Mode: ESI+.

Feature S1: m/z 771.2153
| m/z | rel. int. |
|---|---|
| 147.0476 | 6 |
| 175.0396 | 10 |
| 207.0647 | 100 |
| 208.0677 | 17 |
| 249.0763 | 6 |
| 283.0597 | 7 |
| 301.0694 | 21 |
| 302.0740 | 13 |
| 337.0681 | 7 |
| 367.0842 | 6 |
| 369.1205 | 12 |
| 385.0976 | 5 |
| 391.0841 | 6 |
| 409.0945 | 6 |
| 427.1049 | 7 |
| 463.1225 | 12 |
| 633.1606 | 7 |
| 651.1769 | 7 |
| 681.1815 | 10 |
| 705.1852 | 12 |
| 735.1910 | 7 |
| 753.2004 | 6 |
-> Ion formula C37H39O18+; adduct and structure open. Retention 241 s.
Assigned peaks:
  m/z 175.0396 C10H7O3+
  m/z 207.0647 C11H11O4+
  m/z 249.0763 C13H13O5+
  m/z 283.0597 C16H11O5+
  m/z 385.0976 C13H21O13+
  m/z 463.1225 C22H23O11+
  m/z 633.1606 C33H29O13+
  m/z 681.1815 C34H33O15+
  m/z 735.1910 C37H35O16+

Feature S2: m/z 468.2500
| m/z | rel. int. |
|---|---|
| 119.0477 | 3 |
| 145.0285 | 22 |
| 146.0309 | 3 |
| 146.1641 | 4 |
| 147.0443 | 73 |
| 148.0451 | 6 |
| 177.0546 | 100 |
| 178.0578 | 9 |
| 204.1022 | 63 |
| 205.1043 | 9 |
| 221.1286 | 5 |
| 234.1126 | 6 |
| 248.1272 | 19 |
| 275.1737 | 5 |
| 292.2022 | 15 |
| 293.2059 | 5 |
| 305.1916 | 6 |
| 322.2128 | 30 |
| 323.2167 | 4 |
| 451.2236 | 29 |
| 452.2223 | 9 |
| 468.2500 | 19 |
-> Ion formula C26H34N3O5+; adduct and structure open. Likely class: Cinnamic acids and derivatives. Retention 243 s.
Assigned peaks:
  m/z 145.0285 C9H5O2+
  m/z 147.0443 C9H7O2+
  m/z 177.0546 C10H9O3+
  m/z 204.1022 C12H14NO2+
  m/z 221.1286 C12H17N2O2+
  m/z 234.1126 C13H16NO3+
  m/z 292.2022 C16H26N3O2+
  m/z 322.2128 C17H28N3O3+
  m/z 451.2236 C26H31N2O5+
  m/z 468.2500 C26H34N3O5+ (precursor)

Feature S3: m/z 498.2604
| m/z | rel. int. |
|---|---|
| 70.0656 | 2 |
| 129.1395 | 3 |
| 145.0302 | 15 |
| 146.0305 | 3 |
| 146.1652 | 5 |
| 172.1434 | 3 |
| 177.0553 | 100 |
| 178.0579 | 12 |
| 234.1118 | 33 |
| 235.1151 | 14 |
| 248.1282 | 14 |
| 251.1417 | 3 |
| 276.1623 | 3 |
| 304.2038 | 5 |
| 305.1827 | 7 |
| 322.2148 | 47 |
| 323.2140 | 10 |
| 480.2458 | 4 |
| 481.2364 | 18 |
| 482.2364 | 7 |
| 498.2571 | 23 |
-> Ion formula C27H36N3O6+; adduct and structure open. Likely class: Phenols. Retention 246 s.
Assigned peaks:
  m/z 146.1652 C7H20N3+
  m/z 177.0553 C10H9O3+
  m/z 234.1118 C13H16NO3+
  m/z 248.1282 C14H18NO3+
  m/z 322.2148 C19H30O4+•
  m/z 498.2571 C27H36N3O6+ (precursor)

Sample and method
Source given for the study: food metagenome
Instrument: maXis
Preparation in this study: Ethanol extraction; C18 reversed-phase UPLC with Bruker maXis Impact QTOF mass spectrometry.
Extract: ethanol
Method: C18 RP-UPLC, Bruker maXis Impact QTOF
Material: food
Data set: ONR - Human Diet - QTOF
